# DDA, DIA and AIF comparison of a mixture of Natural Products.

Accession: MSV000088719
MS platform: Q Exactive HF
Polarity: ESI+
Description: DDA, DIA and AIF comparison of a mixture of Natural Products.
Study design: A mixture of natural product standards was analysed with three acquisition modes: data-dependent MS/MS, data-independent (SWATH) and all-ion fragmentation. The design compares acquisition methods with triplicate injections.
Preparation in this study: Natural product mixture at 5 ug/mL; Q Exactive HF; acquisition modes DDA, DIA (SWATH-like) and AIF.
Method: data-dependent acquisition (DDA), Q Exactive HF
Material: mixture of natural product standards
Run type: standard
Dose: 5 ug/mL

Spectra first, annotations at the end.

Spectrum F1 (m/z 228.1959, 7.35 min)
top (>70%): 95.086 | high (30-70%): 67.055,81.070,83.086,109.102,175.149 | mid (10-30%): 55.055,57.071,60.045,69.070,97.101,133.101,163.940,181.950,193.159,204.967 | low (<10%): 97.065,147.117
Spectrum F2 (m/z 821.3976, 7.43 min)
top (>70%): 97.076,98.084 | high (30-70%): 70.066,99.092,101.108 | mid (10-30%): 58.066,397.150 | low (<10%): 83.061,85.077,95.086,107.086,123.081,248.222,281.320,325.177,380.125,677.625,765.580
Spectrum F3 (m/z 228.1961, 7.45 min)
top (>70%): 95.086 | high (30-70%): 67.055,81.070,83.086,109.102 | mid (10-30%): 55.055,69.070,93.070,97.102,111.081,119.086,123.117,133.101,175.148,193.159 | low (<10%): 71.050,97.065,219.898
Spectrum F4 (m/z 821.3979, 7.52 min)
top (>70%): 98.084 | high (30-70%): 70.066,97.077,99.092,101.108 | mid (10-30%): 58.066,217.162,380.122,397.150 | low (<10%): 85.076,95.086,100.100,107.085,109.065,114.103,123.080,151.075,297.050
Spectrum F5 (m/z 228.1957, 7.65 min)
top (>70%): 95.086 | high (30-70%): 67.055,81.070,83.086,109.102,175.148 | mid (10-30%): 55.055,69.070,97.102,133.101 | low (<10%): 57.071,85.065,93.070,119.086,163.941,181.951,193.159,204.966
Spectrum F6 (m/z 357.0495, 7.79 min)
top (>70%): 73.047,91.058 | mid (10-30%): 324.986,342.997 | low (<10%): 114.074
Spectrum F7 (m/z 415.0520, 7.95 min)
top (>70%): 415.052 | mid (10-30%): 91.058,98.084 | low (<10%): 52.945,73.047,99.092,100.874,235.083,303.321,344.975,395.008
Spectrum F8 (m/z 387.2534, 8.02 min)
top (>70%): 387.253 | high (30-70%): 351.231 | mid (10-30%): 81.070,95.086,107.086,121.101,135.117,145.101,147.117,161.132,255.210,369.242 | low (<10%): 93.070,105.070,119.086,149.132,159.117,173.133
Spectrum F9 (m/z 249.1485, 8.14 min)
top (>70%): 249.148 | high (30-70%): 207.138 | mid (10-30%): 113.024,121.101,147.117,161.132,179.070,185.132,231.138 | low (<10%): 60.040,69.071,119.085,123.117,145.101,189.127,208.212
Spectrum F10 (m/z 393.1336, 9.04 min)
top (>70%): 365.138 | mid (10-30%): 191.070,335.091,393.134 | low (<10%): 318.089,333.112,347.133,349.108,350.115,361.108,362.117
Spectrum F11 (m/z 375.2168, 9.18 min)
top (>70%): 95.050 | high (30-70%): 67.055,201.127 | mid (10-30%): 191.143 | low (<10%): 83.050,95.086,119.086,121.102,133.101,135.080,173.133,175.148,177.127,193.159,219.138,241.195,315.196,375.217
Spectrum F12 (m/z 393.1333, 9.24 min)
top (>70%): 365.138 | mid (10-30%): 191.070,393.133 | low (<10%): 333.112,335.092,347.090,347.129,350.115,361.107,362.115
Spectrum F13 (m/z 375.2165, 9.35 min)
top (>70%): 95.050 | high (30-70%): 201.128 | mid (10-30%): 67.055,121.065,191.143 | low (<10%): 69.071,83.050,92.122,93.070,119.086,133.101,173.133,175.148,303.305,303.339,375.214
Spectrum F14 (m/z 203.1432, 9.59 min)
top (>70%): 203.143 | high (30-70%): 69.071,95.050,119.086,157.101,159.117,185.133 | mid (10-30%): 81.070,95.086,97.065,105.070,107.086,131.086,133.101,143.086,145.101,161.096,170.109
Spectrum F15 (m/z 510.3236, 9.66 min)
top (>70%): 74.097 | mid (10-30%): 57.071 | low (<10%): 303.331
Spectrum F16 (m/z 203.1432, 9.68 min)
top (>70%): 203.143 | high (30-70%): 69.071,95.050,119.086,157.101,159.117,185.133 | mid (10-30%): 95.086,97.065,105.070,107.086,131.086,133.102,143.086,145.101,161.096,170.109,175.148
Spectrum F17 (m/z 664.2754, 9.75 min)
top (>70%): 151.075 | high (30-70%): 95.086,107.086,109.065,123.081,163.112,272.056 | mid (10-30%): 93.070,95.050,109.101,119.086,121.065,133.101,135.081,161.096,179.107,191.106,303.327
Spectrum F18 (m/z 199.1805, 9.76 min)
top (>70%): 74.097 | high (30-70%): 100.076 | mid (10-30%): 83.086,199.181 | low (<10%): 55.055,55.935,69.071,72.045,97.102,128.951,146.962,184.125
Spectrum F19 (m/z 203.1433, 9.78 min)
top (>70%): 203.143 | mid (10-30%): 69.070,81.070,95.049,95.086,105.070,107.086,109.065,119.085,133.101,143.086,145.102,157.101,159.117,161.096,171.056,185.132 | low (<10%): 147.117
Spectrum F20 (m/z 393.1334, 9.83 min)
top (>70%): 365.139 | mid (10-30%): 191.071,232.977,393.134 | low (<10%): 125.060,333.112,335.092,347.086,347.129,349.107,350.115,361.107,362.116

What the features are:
F1 (228.1959): The ion is C13H26NO2+.
Assigned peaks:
- 193.159: C13H21O+
- 175.149: C13H19+
- 147.117: C11H15+
- 133.101: C10H13+
- 109.102: C8H13+
- 97.101: C7H13+
- 97.065: C6H9O+
- 95.086: C7H11+
- 83.086: C6H11+
- 81.070: C6H9+
- 69.070: C5H9+
- 67.055: C5H7+
- 60.045: C2H6NO+
- 57.071: C4H9+
- 55.055: C4H7+
F2 (821.3976): C43H57N4O12+; most likely C43H56N4O12 as [M+H]+. No structure assigned. Likely class: Naphthofurans.
Assigned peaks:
- 380.125: C20H18N3O5+
- 325.177: C16H25N2O5+
- 123.081: C8H11O+
- 107.086: C8H11+
- 101.108: C5H13N2+
- 99.092: C5H11N2+
- 97.076: C5H9N2+
- 95.086: C7H11+
- 85.077: C4H9N2+
- 83.061: C4H7N2+
- 70.066: C4H8N+
- 58.066: C3H8N+
Ranked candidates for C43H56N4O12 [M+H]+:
- 0.59 COC1C=COC2(C)Oc3c(C)c(O)c4c(c3C2=O)C(=O)C(C=NN2CCN(C)CC2)=C(NC(=O)C(C)=CC=CC(C)C(O)C(C)C(O)C(C)C(OC(C)=O)C1C)C4=O
- 0.41 none of these
F3 (228.1961): The ion is C13H26NO2+.
Assigned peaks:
- 193.159: C13H21O+
- 175.148: C13H19+
- 133.101: C10H13+
- 123.117: C9H15+
- 119.086: C9H11+
- 111.081: C7H11O+
- 109.102: C8H13+
- 97.102: C7H13+
- 97.065: C6H9O+
- 95.086: C7H11+
- 93.070: C7H9+
- 83.086: C6H11+
- 81.070: C6H9+
- 71.050: C4H7O+
- 69.070: C5H9+
- 67.055: C5H7+
- 55.055: C4H7+
F4 (821.3979): C43H57N4O12+; most likely C43H56N4O12 as [M+H]+. No structure assigned. Likely class: Naphthofurans.
Assigned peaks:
- 397.150: C19H25O9+
- 380.122: C17H20N2O8+•
- 297.050: C15H9N2O5+
- 151.075: C9H11O2+
- 123.080: C8H11O+
- 114.103: C5H12N3+
- 109.065: C7H9O+
- 107.085: C8H11+
- 101.108: C5H13N2+
- 99.092: C5H11N2+
- 97.077: C5H9N2+
- 95.086: C7H11+
- 85.076: C4H9N2+
- 70.066: C4H8N+
- 58.066: C3H8N+
Ranked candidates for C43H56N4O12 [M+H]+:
- 0.60 COC1C=COC2(C)Oc3c(C)c(O)c4c(c3C2=O)C(=O)C(C=NN2CCN(C)CC2)=C(NC(=O)C(C)=CC=CC(C)C(O)C(C)C(O)C(C)C(OC(C)=O)C1C)C4=O
- 0.40 none of these
F5 (228.1957): The ion is C13H26NO2+.
Assigned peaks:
- 193.159: C13H21O+
- 175.148: C13H19+
- 133.101: C10H13+
- 119.086: C9H11+
- 109.102: C8H13+
- 97.102: C7H13+
- 95.086: C7H11+
- 93.070: C7H9+
- 85.065: C5H9O+
- 83.086: C6H11+
- 81.070: C6H9+
- 69.070: C5H9+
- 67.055: C5H7+
- 57.071: C4H9+
- 55.055: C4H7+
F6 (357.0495): Unknown.
F7 (415.0520): Unassigned.
F8 (387.2534): Bufalin, C24H34O4, [M+H]+, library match (level 2). SMILES CC12CCC(O)CC1CCC1C2CCC2(C)C(c3ccc(=O)oc3)CCC12O. Class: Steroids and steroid derivatives.
Assigned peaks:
- 387.253: precursor
- 351.231: C24H31O2+
- 255.210: C19H27+
- 173.133: C13H17+
- 161.132: C12H17+
- 159.117: C12H15+
- 149.132: C11H17+
- 147.117: C11H15+
- 145.101: C11H13+
- 135.117: C10H15+
- 121.101: C9H13+
- 119.086: C9H11+
- 107.086: C8H11+
- 105.070: C8H9+
- 95.086: C7H11+
- 93.070: C7H9+
- 81.070: C6H9+
F9 (249.1485): The ion is C15H21O3+.
Assigned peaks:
- 249.148: precursor
- 231.138: C15H19O2+
- 207.138: C13H19O2+
- 179.070: C10H11O3+
- 161.132: C12H17+
- 147.117: C11H15+
- 145.101: C11H13+
- 123.117: C9H15+
- 121.101: C9H13+
- 119.085: C9H11+
- 113.024: C5H5O3+
- 69.071: C5H9+
F10 (393.1336): [M+H-H2O]+, C23H22O7, COc1cc2c(cc1OC)C1(O)C(=O)c3ccc4c(c3OC1CO2)C=CC(C)(C)O4, Tephrosin [level 2] Alternative with the same formula: Sarcolobine (COc1cc2c(cc1OC)C1(O)C(=O)c3ccc4c(c3OC1CO2)C1C(O4)C1(C)C).
Assigned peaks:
- 393.134: precursor
- 365.138: C22H21O5+
- 361.108: C22H17O5+
- 349.108: C21H17O5+
- 335.091: C20H15O5+
- 333.112: C21H17O4+
- 191.070: C11H11O3+
F11 (375.2168): The ion is C22H31O5+. Likely class: Prenol lipids. Estimated probability 1.00.
Assigned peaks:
- 375.217: precursor
- 201.127: C14H17O+
- 191.143: C13H19O+
- 177.127: C12H17O+
- 175.148: C13H19+
- 173.133: C13H17+
- 133.101: C10H13+
- 119.086: C9H11+
- 95.050: C6H7O+
- 83.050: C5H7O+
- 67.055: C5H7+
F12 (393.1333): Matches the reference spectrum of Tephrosin. Formula C23H22O7, ion [M+H-H2O]+, structure COc1cc2c(cc1OC)C1(O)C(=O)c3ccc4c(c3OC1CO2)C=CC(C)(C)O4. The spectrum does not separate it from Sarcolobine (COc1cc2c(cc1OC)C1(O)C(=O)c3ccc4c(c3OC1CO2)C1C(O4)C1(C)C).
Assigned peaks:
- 393.133: precursor
- 365.138: C22H21O5+
- 361.107: C22H17O5+
- 347.129: C22H19O4+
- 335.092: C20H15O5+
- 333.112: C21H17O4+
- 191.070: C11H11O3+
F13 (375.2165): The ion is C22H31O5+. Likely class: Prenol lipids. Estimated probability 1.00.
Assigned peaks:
- 375.214: precursor
- 201.128: C14H17O+
- 191.143: C13H19O+
- 175.148: C13H19+
- 173.133: C13H17+
- 133.101: C10H13+
- 121.065: C8H9O+
- 119.086: C9H11+
- 95.050: C6H7O+
- 93.070: C7H9+
- 83.050: C5H7O+
- 67.055: C5H7+
F14 (203.1432): The ion is C14H19O+.
Assigned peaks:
- 203.143: precursor
- 185.133: C14H17+
- 170.109: C13H14+•
- 161.096: C11H13O+
- 159.117: C12H15+
- 157.101: C12H13+
- 145.101: C11H13+
- 143.086: C11H11+
- 133.101: C10H13+
- 131.086: C10H11+
- 119.086: C9H11+
- 107.086: C8H11+
- 105.070: C8H9+
- 97.065: C6H9O+
- 95.086: C7H11+
- 95.050: C6H7O+
- 81.070: C6H9+
- 69.071: C5H9+
F15 (510.3236): Not annotated.
F16 (203.1432): The ion is C14H19O+. Estimated probability 1.00.
Assigned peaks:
- 203.143: precursor
- 185.133: C14H17+
- 175.148: C13H19+
- 170.109: C13H14+•
- 161.096: C11H13O+
- 159.117: C12H15+
- 157.101: C12H13+
- 145.101: C11H13+
- 143.086: C11H11+
- 133.102: C10H13+
- 131.086: C10H11+
- 119.086: C9H11+
- 107.086: C8H11+
- 105.070: C8H9+
- 97.065: C6H9O+
- 95.086: C7H11+
- 95.050: C6H7O+
- 69.071: C5H9+
F17 (664.2754): The ion is C36H42NO11+. Estimated probability 0.93.
Assigned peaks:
- 272.056: C14H10NO5+
- 191.106: C12H15O2+
- 179.107: C11H15O2+
- 163.112: C11H15O+
- 161.096: C11H13O+
- 151.075: C9H11O2+
- 135.081: C9H11O+
- 133.101: C10H13+
- 123.081: C8H11O+
- 121.065: C8H9O+
- 119.086: C9H11+
- 109.101: C8H13+
- 109.065: C7H9O+
- 107.086: C8H11+
- 95.086: C7H11+
- 95.050: C6H7O+
- 93.070: C7H9+
F18 (199.1805): C11H23N2O+; most likely C11H22N2O as [M+H]+. No structure assigned. Likely class: Organic carbonic acids and derivatives.
Assigned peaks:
- 199.181: precursor
- 100.076: C5H10NO+
- 83.086: C6H11+
- 74.097: C4H12N+
- 72.045: C3H6NO+
- 69.071: C5H9+
- 55.055: C4H7+
Ranked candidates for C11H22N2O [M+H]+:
- 0.20 3-cyclohexyl-1,1-diethylurea, CCN(CC)C(=O)NC1CCCCC1
- 0.80 none of these
F19 (203.1433): The ion is C14H19O+. Estimated probability 1.00.
Assigned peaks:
- 203.143: precursor
- 185.132: C14H17+
- 161.096: C11H13O+
- 159.117: C12H15+
- 157.101: C12H13+
- 147.117: C11H15+
- 145.102: C11H13+
- 143.086: C11H11+
- 133.101: C10H13+
- 119.085: C9H11+
- 109.065: C7H9O+
- 107.086: C8H11+
- 105.070: C8H9+
- 95.086: C7H11+
- 95.049: C6H7O+
- 81.070: C6H9+
- 69.070: C5H9+
F20 (393.1334): The ion is C23H21O6+. Likely class: Isoflavonoids. Estimated probability 1.00.
Assigned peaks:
- 393.134: precursor
- 365.139: C22H21O5+
- 361.107: C22H17O5+
- 347.129: C22H19O4+
- 335.092: C20H15O5+
- 333.112: C21H17O4+
- 191.071: C11H11O3+
